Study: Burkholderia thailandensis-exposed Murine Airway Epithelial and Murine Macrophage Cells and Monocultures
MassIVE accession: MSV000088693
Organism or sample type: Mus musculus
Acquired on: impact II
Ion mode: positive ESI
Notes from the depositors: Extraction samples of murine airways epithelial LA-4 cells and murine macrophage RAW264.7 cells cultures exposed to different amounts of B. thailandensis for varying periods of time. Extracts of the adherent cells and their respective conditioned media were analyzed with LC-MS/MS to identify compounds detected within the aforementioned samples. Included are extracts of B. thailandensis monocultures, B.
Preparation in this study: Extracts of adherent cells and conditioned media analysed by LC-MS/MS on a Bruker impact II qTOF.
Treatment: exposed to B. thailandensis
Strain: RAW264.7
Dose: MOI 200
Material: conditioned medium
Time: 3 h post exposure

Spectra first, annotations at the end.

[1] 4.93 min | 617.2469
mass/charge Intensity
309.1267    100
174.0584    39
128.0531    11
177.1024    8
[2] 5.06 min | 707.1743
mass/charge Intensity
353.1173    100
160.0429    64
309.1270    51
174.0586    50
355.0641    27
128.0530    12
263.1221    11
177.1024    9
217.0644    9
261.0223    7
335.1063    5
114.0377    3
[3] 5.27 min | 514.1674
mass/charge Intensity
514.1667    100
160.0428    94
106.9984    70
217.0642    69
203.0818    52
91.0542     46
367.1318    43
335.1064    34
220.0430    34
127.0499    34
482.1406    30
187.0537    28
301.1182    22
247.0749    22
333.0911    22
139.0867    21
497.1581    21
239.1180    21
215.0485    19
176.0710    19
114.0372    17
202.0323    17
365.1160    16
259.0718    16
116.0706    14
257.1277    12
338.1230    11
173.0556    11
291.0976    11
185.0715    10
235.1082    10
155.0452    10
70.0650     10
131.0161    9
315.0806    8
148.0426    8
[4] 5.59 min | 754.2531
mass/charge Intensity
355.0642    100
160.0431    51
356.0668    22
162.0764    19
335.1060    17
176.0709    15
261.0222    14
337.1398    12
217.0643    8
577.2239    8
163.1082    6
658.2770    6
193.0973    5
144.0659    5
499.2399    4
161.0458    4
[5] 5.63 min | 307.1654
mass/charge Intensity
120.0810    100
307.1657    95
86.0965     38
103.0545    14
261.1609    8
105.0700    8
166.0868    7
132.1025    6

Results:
1 (617.2469): Ion formula C30H41N4O6S2+; adduct and structure open. Class: Carboxylic acids and derivatives.
Peak assignments: 128.0531: C6H10NS+; 174.0584: C7H12NO2S+; 177.1024: C10H13N2O+
2 (707.1743): The ion is best explained as C24H40N2O18PS+.
Peak assignments: 128.0530: C6H10NS+; 160.0429: C6H10NO2S+; 174.0586: C7H12NO2S+; 177.1024: C10H13N2O+; 263.1221: C14H19N2OS+
3 (514.1674): C22H32N3O7S2+; most likely C22H31N3O7S2 as [M+H]+. No structure assigned. Class: Carboxylic acids and derivatives.
Peak assignments: 70.0650: C4H8N+; 91.0542: C7H7+; 114.0372: C5H8NS+; 116.0706: C5H10NO2+; 127.0499: C5H7N2O2+; 131.0161: C5H7O2S+; 139.0867: C7H11N2O+; 148.0426: C5H10NO2S+; 155.0452: C6H7N2O3+; 160.0428: C6H10NO2S+; 173.0556: C6H9N2O4+; 176.0710: C10H10NO2+; 185.0715: C11H9N2O+; 203.0818: C11H11N2O2+; 215.0485: C8H11N2O3S+; 217.0642: C8H13N2O3S+; 220.0430: C11H10NO2S+; 235.1082: C12H15N2O3+; 239.1180: C15H15N2O+; 259.0718: C13H11N2O4+; 291.0976: C14H15N2O5+; 301.1182: C16H17N2O4+; 315.0806: C16H15N2O3S+; 333.0911: C16H17N2O4S+; 335.1064: C16H19N2O4S+; 482.1406: C21H28N3O6S2+; 514.1667: precursor
4 (754.2531): The ion is best explained as C30H48N3O15S2+.
Peak assignments: 144.0659: C6H10NO3+; 160.0431: C6H10NO2S+; 162.0764: C6H12NO4+; 163.1082: C6H15N2O3+; 176.0709: C10H10NO2+; 193.0973: C10H13N2O2+
5 (307.1654): C16H23N2O4+; most likely C16H22N2O4 as [M+H]+. No structure assigned. Class: Carboxylic acids and derivatives.
Peak assignments: 86.0965: C5H12N+; 103.0545: C8H7+; 105.0700: C8H9+; 120.0810: C8H10N+; 132.1025: C6H14NO2+; 166.0868: C9H12NO2+; 261.1609: C15H21N2O2+; 307.1657: precursor
